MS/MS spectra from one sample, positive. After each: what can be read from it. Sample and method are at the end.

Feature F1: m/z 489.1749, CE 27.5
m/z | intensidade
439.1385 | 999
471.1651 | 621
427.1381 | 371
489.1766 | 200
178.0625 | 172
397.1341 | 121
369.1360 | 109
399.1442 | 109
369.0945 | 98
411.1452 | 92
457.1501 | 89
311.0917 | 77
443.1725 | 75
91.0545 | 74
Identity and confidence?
Ion formula C25H29O10+; adduct and structure open. Confidence 0.95.
Peaks: 91.0545: C7H7+; 178.0625: C10H10O3+•; 311.0917: C18H15O5+; 399.1442: C22H23O7+ loss of C3H6O3; 411.1452: C23H23O7+ loss of C2H6O3; 427.1381: C23H23O8+ loss of C2H6O2; 439.1385: C24H23O8+ loss of CH6O2; 457.1501: C24H25O9+ loss of CH4O; 471.1651: C25H27O9+ loss of H2O; 489.1766: C25H29O10+ (precursor)

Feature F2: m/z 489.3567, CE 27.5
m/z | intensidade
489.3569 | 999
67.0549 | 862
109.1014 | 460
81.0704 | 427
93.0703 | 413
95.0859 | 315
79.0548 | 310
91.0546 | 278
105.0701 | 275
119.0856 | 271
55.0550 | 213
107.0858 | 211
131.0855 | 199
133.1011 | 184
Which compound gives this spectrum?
Ion formula C30H49O5+; adduct and structure open. Confidence 1.00.
Peaks: 55.0550: C4H7+; 67.0549: C5H7+; 79.0548: C6H7+; 81.0704: C6H9+; 91.0546: C7H7+; 93.0703: C7H9+; 95.0859: C7H11+; 105.0701: C8H9+; 107.0858: C8H11+; 109.1014: C8H13+; 119.0856: C9H11+; 131.0855: C10H11+; 133.1011: C10H13+; 489.3569: C30H49O5+ (precursor)

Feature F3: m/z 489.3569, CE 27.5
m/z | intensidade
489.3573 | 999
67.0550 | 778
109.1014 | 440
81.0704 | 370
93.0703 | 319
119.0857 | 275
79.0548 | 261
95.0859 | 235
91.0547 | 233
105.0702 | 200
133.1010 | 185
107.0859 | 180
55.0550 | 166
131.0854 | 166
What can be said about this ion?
Ion formula C30H49O5+; adduct and structure open. Confidence 1.00.
Peaks: 55.0550: C4H7+; 67.0550: C5H7+; 79.0548: C6H7+; 81.0704: C6H9+; 91.0547: C7H7+; 93.0703: C7H9+; 95.0859: C7H11+; 105.0702: C8H9+; 107.0859: C8H11+; 109.1014: C8H13+; 119.0857: C9H11+; 131.0854: C10H11+; 133.1010: C10H13+; 489.3573: C30H49O5+ (precursor)
